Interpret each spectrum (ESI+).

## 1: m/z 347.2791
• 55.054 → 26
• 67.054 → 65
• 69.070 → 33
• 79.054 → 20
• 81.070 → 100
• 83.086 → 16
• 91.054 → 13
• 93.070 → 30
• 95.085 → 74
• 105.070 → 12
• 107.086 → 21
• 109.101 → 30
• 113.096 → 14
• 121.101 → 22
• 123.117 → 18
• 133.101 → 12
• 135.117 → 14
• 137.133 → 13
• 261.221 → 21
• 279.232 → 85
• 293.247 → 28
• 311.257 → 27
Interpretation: Likely formula C19H38O5 ([M+H]+, ion C19H39O5+). Class: Fatty Acyls. Elutes at 6.7 min.
Peaks:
  311.257: C19H35O3+ loss of 2 H2O
  293.247: C19H33O2+ loss of 3 H2O
  279.232: C18H31O2+ loss of CH8O3
  261.221: C18H29O+ loss of CH10O4
  137.133: C10H17+
  135.117: C10H15+
  133.101: C10H13+
  123.117: C9H15+
  121.101: C9H13+
  113.096: C7H13O+
  109.101: C8H13+
  107.086: C8H11+
  105.070: C8H9+
  95.085: C7H11+
  93.070: C7H9+
  91.054: C7H7+
  83.086: C6H11+
  81.070: C6H9+
  79.054: C6H7+
  69.070: C5H9+
  67.054: C5H7+
  55.054: C4H7+
Ranked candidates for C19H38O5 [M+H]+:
  0.30 methyl (9S,12S,13S)-9,12,13-trihydroxyoctadecanoate, CCCCCC(O)C(O)CCC(O)CCCCCCCC(=O)OC
  0.05 methyl 9,10,13-trihydroxyoctadecanoate, CCCCCC(O)CCC(O)C(O)CCCCCCCC(=O)OC
  0.03 methyl 9,10,12-trihydroxyoctadecanoate, CCCCCCC(O)CC(O)C(O)CCCCCCCC(=O)OC
  0.03 CCCCCC(O)C(O)CC(O)CCCCCCCCC(=O)OC (in silico)
  0.59 other

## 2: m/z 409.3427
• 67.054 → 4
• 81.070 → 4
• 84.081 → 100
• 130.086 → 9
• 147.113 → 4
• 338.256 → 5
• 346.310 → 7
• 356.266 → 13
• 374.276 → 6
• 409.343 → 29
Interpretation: Likely formula C24H44N2O3 ([M+H]+, ion C24H45N2O3+). Class: Carboxylic acids and derivatives. Elutes at 7.1 min.
Peaks:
  409.343: precursor
  346.310: C23H40NO+ loss of CH5NO2
  130.086: C6H12NO2+
  84.081: C5H10N+
  67.054: C5H7+

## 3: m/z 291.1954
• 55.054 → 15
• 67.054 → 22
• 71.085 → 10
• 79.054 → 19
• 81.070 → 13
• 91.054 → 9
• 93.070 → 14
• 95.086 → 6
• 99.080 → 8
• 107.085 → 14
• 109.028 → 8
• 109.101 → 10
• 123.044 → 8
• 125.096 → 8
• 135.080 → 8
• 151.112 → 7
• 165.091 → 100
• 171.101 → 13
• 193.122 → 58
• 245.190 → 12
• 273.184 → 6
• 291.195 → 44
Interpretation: Composition C18H27O3+; not identified further. Elutes at 7.3 min.
Peaks:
  291.195: precursor
  273.184: C18H25O2+ loss of H2O
  245.190: C17H25O+ loss of CH2O2
  193.122: C12H17O2+ loss of C6H10O
  171.101: C9H15O3+
  165.091: C10H13O2+
  151.112: C10H15O+
  135.080: C9H11O+
  125.096: C8H13O+
  123.044: C7H7O2+
  109.101: C8H13+
  109.028: C6H5O2+
  107.085: C8H11+
  99.080: C6H11O+
  95.086: C7H11+
  93.070: C7H9+
  91.054: C7H7+
  81.070: C6H9+
  79.054: C6H7+
  71.085: C5H11+
  67.054: C5H7+
  55.054: C4H7+

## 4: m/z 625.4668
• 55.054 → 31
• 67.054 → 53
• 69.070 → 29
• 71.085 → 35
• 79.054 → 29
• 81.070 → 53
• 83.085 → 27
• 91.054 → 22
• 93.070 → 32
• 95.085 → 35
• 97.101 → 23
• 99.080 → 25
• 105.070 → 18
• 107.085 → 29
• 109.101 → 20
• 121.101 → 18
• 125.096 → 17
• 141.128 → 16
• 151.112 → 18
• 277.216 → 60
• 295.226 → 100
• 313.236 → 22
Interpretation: Composition C36H65O8+; not identified further. Elutes at 7.3 min.
Peaks:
  295.226: C18H31O3+
  277.216: C18H29O2+
  151.112: C10H15O+
  141.128: C9H17O+
  125.096: C8H13O+
  121.101: C9H13+
  109.101: C8H13+
  107.085: C8H11+
  105.070: C8H9+
  99.080: C6H11O+
  97.101: C7H13+
  95.085: C7H11+
  93.070: C7H9+
  91.054: C7H7+
  83.085: C6H11+
  81.070: C6H9+
  79.054: C6H7+
  71.085: C5H11+
  69.070: C5H9+
  67.054: C5H7+
  55.054: C4H7+

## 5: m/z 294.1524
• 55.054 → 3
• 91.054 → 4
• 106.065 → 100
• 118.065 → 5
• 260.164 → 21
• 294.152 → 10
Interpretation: Likely formula C16H23NO2S ([M+H]+, ion C16H24NO2S+). Elutes at 6.8 min.
Peaks:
  294.152: precursor
  260.164: C16H22NO2+ loss of H2S
  118.065: C8H8N+
  106.065: C7H8N+
  91.054: C7H7+

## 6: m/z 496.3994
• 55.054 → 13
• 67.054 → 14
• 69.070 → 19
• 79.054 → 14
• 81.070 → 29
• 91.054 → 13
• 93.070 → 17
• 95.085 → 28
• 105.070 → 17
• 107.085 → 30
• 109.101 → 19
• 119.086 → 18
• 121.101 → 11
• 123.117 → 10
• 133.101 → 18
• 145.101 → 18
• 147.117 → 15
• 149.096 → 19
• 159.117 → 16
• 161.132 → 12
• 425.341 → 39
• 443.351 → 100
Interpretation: Composition C29H54NO5+; not identified further. Elutes at 7.0 min.
Peaks:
  443.351: C29H47O3+ loss of 2 H2O + NH3
  425.341: C29H45O2+ loss of H9NO3
  161.132: C12H17+
  159.117: C12H15+
  149.096: C10H13O+
  147.117: C11H15+
  145.101: C11H13+
  133.101: C10H13+
  123.117: C9H15+
  121.101: C9H13+
  119.086: C9H11+
  109.101: C8H13+
  107.085: C8H11+
  105.070: C8H9+
  95.085: C7H11+
  93.070: C7H9+
  91.054: C7H7+
  81.070: C6H9+
  79.054: C6H7+
  69.070: C5H9+
  67.054: C5H7+
  55.054: C4H7+

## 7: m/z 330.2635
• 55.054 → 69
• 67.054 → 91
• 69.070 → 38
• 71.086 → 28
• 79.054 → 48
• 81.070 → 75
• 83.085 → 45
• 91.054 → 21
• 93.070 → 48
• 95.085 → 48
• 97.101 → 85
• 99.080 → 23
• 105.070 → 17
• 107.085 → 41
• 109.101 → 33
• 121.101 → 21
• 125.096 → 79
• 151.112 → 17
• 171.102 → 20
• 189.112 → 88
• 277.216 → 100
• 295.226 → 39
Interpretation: Composition C18H36NO4+; not identified further. Elutes at 6.6 min.
Peaks:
  295.226: C18H31O3+ loss of H2O + NH3
  277.216: C18H29O2+ loss of 2 H2O + NH3
  189.112: C9H17O4+
  171.102: C9H15O3+
  151.112: C10H15O+
  125.096: C8H13O+
  121.101: C9H13+
  109.101: C8H13+
  107.085: C8H11+
  105.070: C8H9+
  99.080: C6H11O+
  97.101: C7H13+
  95.085: C7H11+
  93.070: C7H9+
  91.054: C7H7+
  83.085: C6H11+
  81.070: C6H9+
  79.054: C6H7+
  71.086: C5H11+
  69.070: C5H9+
  67.054: C5H7+
  55.054: C4H7+

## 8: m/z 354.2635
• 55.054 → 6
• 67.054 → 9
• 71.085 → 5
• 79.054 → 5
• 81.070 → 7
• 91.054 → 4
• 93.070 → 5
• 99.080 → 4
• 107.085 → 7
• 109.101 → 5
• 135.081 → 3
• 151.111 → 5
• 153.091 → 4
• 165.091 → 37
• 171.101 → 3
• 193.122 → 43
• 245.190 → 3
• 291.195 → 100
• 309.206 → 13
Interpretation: Composition C20H36NO4+; not identified further. Elutes at 7.3 min.
Peaks:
  309.206: C18H29O4+ loss of C2H7N
  291.195: C18H27O3+ loss of C2H9NO
  193.122: C12H17O2+
  165.091: C10H13O2+
  153.091: C9H13O2+
  151.111: C10H15O+
  109.101: C8H13+
  107.085: C8H11+
  99.080: C6H11O+
  93.070: C7H9+
  81.070: C6H9+
  79.054: C6H7+
  71.085: C5H11+
  67.054: C5H7+
  55.054: C4H7+

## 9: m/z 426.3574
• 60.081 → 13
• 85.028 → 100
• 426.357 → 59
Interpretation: Composition C25H48NO4+; not identified further. Class: Fatty Acyls. Elutes at 7.3 min.
Peaks:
  426.357: precursor
  85.028: C4H5O2+
  60.081: C3H10N+

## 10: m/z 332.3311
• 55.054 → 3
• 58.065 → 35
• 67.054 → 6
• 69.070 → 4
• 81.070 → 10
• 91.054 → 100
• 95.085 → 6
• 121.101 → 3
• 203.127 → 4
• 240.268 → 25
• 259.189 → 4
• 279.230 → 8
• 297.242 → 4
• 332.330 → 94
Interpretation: [M]+ of C23H42N: Benzyl-dimethyl-tetradecylammonium, CCCCCCCCCCCCCC[N+](C)(C)Cc1ccccc1, or an isomer much like it. Class: Benzene and substituted derivatives. Elutes at 7.2 min.
Peaks:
  332.330: precursor
  240.268: C16H34N+ loss of C7H8
  95.085: C7H11+
  91.054: C7H7+
  81.070: C6H9+
  69.070: C5H9+
  67.054: C5H7+
  58.065: C3H8N+
Ranked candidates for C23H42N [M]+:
  0.96 Benzyl-dimethyl-tetradecylammonium, CCCCCCCCCCCCCC[N+](C)(C)Cc1ccccc1
  0.04 other

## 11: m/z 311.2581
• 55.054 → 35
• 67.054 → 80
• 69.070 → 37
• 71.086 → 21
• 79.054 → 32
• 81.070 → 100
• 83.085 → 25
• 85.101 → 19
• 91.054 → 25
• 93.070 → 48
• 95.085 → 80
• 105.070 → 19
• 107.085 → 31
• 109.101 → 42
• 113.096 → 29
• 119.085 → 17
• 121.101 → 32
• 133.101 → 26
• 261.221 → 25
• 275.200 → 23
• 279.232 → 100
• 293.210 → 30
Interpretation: Composition C19H35O3+; not identified further. Class: Fatty Acyls. Elutes at 6.6 min.
Peaks:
  279.232: C18H31O2+ loss of CH4O
  261.221: C18H29O+ loss of CH6O2
  133.101: C10H13+
  121.101: C9H13+
  119.085: C9H11+
  113.096: C7H13O+
  109.101: C8H13+
  107.085: C8H11+
  105.070: C8H9+
  95.085: C7H11+
  93.070: C7H9+
  91.054: C7H7+
  85.101: C6H13+
  83.085: C6H11+
  81.070: C6H9+
  79.054: C6H7+
  71.086: C5H11+
  69.070: C5H9+
  67.054: C5H7+
  55.054: C4H7+

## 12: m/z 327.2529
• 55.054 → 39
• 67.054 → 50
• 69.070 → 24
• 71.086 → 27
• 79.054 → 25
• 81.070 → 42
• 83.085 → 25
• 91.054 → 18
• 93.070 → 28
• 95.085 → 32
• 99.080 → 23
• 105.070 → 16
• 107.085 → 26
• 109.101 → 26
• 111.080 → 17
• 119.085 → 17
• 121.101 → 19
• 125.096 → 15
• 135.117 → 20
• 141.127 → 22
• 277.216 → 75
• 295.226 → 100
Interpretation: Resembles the [M+H-H2O]+ spectrum of FA 18:1;O methyl ester (m/z 295.2632); the precursor differs by +O2. (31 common, 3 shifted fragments) That gives C19H35O4+. The formula is firmer than the structure. Elutes at 7.1 min.
Peaks:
  295.226: C18H31O3+ loss of CH4O
  277.216: C18H29O2+ loss of CH6O2
  135.117: C10H15+
  125.096: C8H13O+
  121.101: C9H13+
  119.085: C9H11+
  111.080: C7H11O+
  109.101: C8H13+
  107.085: C8H11+
  105.070: C8H9+
  95.085: C7H11+
  93.070: C7H9+
  91.054: C7H7+
  83.085: C6H11+
  81.070: C6H9+
  79.054: C6H7+
  71.086: C5H11+
  69.070: C5H9+
  67.054: C5H7+
  55.054: C4H7+

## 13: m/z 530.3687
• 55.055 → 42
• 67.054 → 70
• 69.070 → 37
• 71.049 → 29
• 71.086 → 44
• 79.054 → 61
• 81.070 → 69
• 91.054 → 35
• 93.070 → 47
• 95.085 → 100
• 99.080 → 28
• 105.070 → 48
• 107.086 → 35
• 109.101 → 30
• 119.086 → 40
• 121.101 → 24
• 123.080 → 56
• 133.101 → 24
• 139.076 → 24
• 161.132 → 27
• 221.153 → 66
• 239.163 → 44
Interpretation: Formula only (level 4): C28H48O8, [M+NH4]+. Elutes at 6.7 min.
Peaks:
  239.163: C14H23O3+
  221.153: C14H21O2+
  161.132: C12H17+
  139.076: C8H11O2+
  133.101: C10H13+
  123.080: C8H11O+
  121.101: C9H13+
  119.086: C9H11+
  109.101: C8H13+
  107.086: C8H11+
  105.070: C8H9+
  99.080: C6H11O+
  95.085: C7H11+
  93.070: C7H9+
  91.054: C7H7+
  81.070: C6H9+
  79.054: C6H7+
  71.086: C5H11+
  71.049: C4H7O+
  69.070: C5H9+
  67.054: C5H7+
  55.055: C4H7+

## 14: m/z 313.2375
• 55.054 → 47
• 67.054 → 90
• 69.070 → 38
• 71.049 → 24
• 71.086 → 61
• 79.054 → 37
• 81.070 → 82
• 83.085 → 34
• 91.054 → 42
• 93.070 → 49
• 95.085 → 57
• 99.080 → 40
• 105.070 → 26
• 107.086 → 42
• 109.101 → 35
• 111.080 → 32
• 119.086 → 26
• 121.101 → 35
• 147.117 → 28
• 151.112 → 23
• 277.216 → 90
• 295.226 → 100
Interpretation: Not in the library, but it fragments like FA 18:3;O offset by +18.0106 = +H2O. (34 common, 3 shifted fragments) That gives C18H33O4+. Most simply water added: a hydrated form, or a less dehydrated ion of the same compound, position undetermined. The scaffold is a hypothesis. Elutes at 6.7 min.
Peaks:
  295.226: C18H31O3+ loss of H2O
  277.216: C18H29O2+ loss of 2 H2O
  151.112: C10H15O+
  147.117: C11H15+
  121.101: C9H13+
  119.086: C9H11+
  111.080: C7H11O+
  109.101: C8H13+
  107.086: C8H11+
  105.070: C8H9+
  99.080: C6H11O+
  95.085: C7H11+
  93.070: C7H9+
  91.054: C7H7+
  83.085: C6H11+
  81.070: C6H9+
  79.054: C6H7+
  71.086: C5H11+
  71.049: C4H7O+
  69.070: C5H9+
  67.054: C5H7+
  55.054: C4H7+

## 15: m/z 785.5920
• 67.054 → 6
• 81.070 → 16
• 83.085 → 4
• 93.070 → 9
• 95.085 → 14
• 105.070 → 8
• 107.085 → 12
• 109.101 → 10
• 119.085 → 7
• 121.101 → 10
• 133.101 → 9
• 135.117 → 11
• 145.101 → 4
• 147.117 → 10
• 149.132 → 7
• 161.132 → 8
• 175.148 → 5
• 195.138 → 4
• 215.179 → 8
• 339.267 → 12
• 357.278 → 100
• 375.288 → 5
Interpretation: Composition C48H81O8+; not identified further. Class: Steroids and steroid derivatives. Elutes at 7.0 min.
Peaks:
  375.288: C24H39O3+
  357.278: C24H37O2+
  339.267: C24H35O+
  215.179: C16H23+
  195.138: C12H19O2+
  175.148: C13H19+
  161.132: C12H17+
  149.132: C11H17+
  147.117: C11H15+
  145.101: C11H13+
  135.117: C10H15+
  133.101: C10H13+
  121.101: C9H13+
  119.085: C9H11+
  109.101: C8H13+
  107.085: C8H11+
  105.070: C8H9+
  95.085: C7H11+
  93.070: C7H9+
  83.085: C6H11+
  81.070: C6H9+
  67.054: C5H7+
Ranked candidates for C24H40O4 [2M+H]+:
  0.30 Deoxycholic acid, CC(CCC(=O)O)C1CCC2C3CCC4CC(O)CCC4(C)C3CC(O)C12C
  0.04 ChenoDeoxyCholic acid, CC(CCC(=O)O)C1CCC2C3C(O)CC4CC(O)CCC4(C)C3CCC12C
  0.66 other

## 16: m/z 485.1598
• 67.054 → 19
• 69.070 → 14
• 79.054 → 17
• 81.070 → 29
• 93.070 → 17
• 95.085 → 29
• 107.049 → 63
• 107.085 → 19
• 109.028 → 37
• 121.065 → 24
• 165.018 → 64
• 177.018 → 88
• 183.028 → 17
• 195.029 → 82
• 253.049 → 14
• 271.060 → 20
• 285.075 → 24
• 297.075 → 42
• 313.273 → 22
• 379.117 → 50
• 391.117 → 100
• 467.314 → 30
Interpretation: Likely formula C29H24O7 ([M+H]+, ion C29H25O7+). Elutes at 6.7 min.
Peaks:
  391.117: C23H19O6+ loss of C6H6O
  379.117: C22H19O6+
  297.075: C17H13O5+
  285.075: C16H13O5+
  271.060: C15H11O5+
  253.049: C15H9O4+
  195.029: C9H7O5+
  183.028: C8H7O5+
  177.018: C9H5O4+
  165.018: C8H5O4+
  121.065: C8H9O+
  109.028: C6H5O2+
  107.085: C8H11+
  107.049: C7H7O+
  95.085: C7H11+
  93.070: C7H9+
  81.070: C6H9+
  79.054: C6H7+
  69.070: C5H9+
  67.054: C5H7+

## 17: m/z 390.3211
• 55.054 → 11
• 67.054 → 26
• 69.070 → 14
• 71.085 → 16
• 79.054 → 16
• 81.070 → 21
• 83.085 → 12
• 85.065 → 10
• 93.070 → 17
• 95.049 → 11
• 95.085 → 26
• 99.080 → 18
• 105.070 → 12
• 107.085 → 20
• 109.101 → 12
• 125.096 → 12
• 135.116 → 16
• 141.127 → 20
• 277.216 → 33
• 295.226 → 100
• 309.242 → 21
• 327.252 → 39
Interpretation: Composition C21H44NO5+; not identified further. Another ion of the same compound would help confirm this. Elutes at 6.9 min.
Peaks:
  327.252: C19H35O4+ loss of C2H9NO
  309.242: C19H33O3+ loss of C2H11NO2
  295.226: C18H31O3+ loss of C3H13NO2
  277.216: C18H29O2+
  141.127: C9H17O+
  135.116: C10H15+
  125.096: C8H13O+
  109.101: C8H13+
  107.085: C8H11+
  105.070: C8H9+
  99.080: C6H11O+
  95.085: C7H11+
  95.049: C6H7O+
  93.070: C7H9+
  85.065: C5H9O+
  83.085: C6H11+
  81.070: C6H9+
  79.054: C6H7+
  71.085: C5H11+
  69.070: C5H9+
  67.054: C5H7+
  55.054: C4H7+

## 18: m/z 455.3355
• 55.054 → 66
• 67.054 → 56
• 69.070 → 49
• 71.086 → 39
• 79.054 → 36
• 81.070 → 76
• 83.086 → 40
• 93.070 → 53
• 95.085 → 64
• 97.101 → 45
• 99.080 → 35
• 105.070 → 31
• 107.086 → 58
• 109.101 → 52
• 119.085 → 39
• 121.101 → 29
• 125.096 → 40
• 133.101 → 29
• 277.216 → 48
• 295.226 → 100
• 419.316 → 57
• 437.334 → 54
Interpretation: C26H47O6+ fits the precursor and fragments; [M+H]+ of C26H46O6. Structure not assigned. Elutes at 7.0 min.
Peaks:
  419.316: C26H43O4+ loss of 2 H2O
  295.226: C18H31O3+
  277.216: C18H29O2+
  133.101: C10H13+
  125.096: C8H13O+
  121.101: C9H13+
  119.085: C9H11+
  109.101: C8H13+
  107.086: C8H11+
  105.070: C8H9+
  99.080: C6H11O+
  97.101: C7H13+
  95.085: C7H11+
  93.070: C7H9+
  83.086: C6H11+
  81.070: C6H9+
  79.054: C6H7+
  71.086: C5H11+
  69.070: C5H9+
  67.054: C5H7+
  55.054: C4H7+

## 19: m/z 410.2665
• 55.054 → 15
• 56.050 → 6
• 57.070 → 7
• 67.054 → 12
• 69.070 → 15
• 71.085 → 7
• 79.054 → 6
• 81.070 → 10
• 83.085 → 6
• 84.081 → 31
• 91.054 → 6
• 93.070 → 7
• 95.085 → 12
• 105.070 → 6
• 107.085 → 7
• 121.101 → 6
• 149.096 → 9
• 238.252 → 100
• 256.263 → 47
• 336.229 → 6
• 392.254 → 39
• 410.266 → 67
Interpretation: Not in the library, but it fragments like LPE O-18:2 offset by -54.0470 = -C4H6. (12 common, 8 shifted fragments) So [M+H]+ of C19H40NO6P. The formula is firmer than the structure. Elutes at 7.2 min.
Peaks:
  410.266: precursor
  392.254: C19H39NO5P+ loss of H2O
  336.229: C16H35NO4P+ loss of C3H6O2
  256.263: C16H34NO+
  238.252: C16H32N+
  121.101: C9H13+
  107.085: C8H11+
  95.085: C7H11+
  93.070: C7H9+
  84.081: C5H10N+
  83.085: C6H11+
  81.070: C6H9+
  79.054: C6H7+
  71.085: C5H11+
  69.070: C5H9+
  67.054: C5H7+
  57.070: C4H9+
  56.050: C3H6N+
  55.054: C4H7+

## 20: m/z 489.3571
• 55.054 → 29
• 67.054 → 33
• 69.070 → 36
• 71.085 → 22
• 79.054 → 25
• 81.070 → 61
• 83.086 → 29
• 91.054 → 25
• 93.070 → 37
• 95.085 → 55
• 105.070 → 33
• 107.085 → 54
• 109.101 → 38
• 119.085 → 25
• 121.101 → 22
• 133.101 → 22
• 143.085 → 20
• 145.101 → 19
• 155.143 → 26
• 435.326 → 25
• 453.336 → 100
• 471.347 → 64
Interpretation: Composition C30H49O5+; not identified further. Elutes at 7.2 min.
Peaks:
  471.347: C30H47O4+ loss of H2O
  453.336: C30H45O3+ loss of 2 H2O
  435.326: C30H43O2+ loss of 3 H2O
  155.143: C10H19O+
  145.101: C11H13+
  143.085: C11H11+
  133.101: C10H13+
  121.101: C9H13+
  119.085: C9H11+
  109.101: C8H13+
  107.085: C8H11+
  105.070: C8H9+
  95.085: C7H11+
  93.070: C7H9+
  91.054: C7H7+
  83.086: C6H11+
  81.070: C6H9+
  79.054: C6H7+
  71.085: C5H11+
  69.070: C5H9+
  67.054: C5H7+
  55.054: C4H7+

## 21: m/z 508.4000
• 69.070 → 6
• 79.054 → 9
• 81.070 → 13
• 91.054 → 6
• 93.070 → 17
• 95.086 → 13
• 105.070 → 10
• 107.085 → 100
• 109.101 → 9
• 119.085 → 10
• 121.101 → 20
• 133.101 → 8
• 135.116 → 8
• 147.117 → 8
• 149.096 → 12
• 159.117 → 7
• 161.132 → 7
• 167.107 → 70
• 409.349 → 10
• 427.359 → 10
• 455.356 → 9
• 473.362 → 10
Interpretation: Likely formula C30H50O5 ([M+NH4]+, ion C30H54NO5+). Elutes at 7.3 min.
Peaks:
  473.362: C30H49O4+ loss of H2O + NH3
  167.107: C10H15O2+
  161.132: C12H17+
  159.117: C12H15+
  149.096: C10H13O+
  147.117: C11H15+
  135.116: C10H15+
  133.101: C10H13+
  121.101: C9H13+
  119.085: C9H11+
  109.101: C8H13+
  107.085: C8H11+
  105.070: C8H9+
  95.086: C7H11+
  93.070: C7H9+
  91.054: C7H7+
  81.070: C6H9+
  79.054: C6H7+
  69.070: C5H9+

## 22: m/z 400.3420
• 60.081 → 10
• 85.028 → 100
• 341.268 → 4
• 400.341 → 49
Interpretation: Composition C23H46NO4+; not identified further. Elutes at 7.2 min.
Peaks:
  400.341: precursor
  85.028: C4H5O2+
  60.081: C3H10N+

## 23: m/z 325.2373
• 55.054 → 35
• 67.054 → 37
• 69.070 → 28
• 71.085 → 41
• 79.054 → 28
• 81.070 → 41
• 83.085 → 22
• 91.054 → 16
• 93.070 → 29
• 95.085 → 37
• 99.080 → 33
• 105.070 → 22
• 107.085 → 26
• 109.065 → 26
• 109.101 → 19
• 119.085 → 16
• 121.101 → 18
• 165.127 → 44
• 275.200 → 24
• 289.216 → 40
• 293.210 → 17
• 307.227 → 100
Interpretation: Likely formula C19H32O4 ([M+H]+, ion C19H33O4+). Elutes at 7.2 min.
Peaks:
  307.227: C19H31O3+ loss of H2O
  289.216: C19H29O2+ loss of 2 H2O
  275.200: C18H27O2+ loss of CH6O2
  165.127: C11H17O+
  121.101: C9H13+
  119.085: C9H11+
  109.101: C8H13+
  109.065: C7H9O+
  107.085: C8H11+
  105.070: C8H9+
  99.080: C6H11O+
  95.085: C7H11+
  93.070: C7H9+
  91.054: C7H7+
  83.085: C6H11+
  81.070: C6H9+
  79.054: C6H7+
  71.085: C5H11+
  69.070: C5H9+
  67.054: C5H7+
  55.054: C4H7+

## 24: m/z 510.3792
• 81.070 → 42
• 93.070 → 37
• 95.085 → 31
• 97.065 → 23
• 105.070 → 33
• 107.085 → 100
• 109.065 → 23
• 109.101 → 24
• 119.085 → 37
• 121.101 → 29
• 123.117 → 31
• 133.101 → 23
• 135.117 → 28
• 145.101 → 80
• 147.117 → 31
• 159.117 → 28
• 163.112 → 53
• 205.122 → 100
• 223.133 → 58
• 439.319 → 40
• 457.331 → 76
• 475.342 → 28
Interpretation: Composition C29H52NO6+; not identified further. Elutes at 6.6 min.
Peaks:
  475.342: C29H47O5+ loss of H2O + NH3
  457.331: C29H45O4+ loss of 2 H2O + NH3
  439.319: C29H43O3+ loss of H9NO3
  223.133: C13H19O3+
  205.122: C13H17O2+
  163.112: C11H15O+
  159.117: C12H15+
  147.117: C11H15+
  145.101: C11H13+
  135.117: C10H15+
  133.101: C10H13+
  123.117: C9H15+
  121.101: C9H13+
  119.085: C9H11+
  109.101: C8H13+
  109.065: C7H9O+
  107.085: C8H11+
  105.070: C8H9+
  97.065: C6H9O+
  95.085: C7H11+
  93.070: C7H9+
  81.070: C6H9+

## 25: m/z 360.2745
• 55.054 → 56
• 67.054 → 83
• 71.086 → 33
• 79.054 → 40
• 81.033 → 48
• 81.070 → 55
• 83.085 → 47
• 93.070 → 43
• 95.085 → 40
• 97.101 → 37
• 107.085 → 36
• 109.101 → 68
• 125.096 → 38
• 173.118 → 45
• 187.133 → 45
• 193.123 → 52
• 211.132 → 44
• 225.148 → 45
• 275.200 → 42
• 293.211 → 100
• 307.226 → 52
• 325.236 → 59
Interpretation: Likely formula C19H34O5 ([M+NH4]+, ion C19H38NO5+). Elutes at 6.6 min.
Peaks:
  325.236: C19H33O4+ loss of H2O + NH3
  307.226: C19H31O3+ loss of 2 H2O + NH3
  293.211: C18H29O3+ loss of CH9NO2
  275.200: C18H27O2+ loss of CH11NO3
  193.123: C12H17O2+
  187.133: C10H19O3+
  173.118: C9H17O3+
  125.096: C8H13O+
  109.101: C8H13+
  107.085: C8H11+
  97.101: C7H13+
  95.085: C7H11+
  93.070: C7H9+
  83.085: C6H11+
  81.070: C6H9+
  81.033: C5H5O+
  79.054: C6H7+
  71.086: C5H11+
  67.054: C5H7+
  55.054: C4H7+

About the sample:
Sample origin: Mus musculus
MS platform: Q Exactive
Project: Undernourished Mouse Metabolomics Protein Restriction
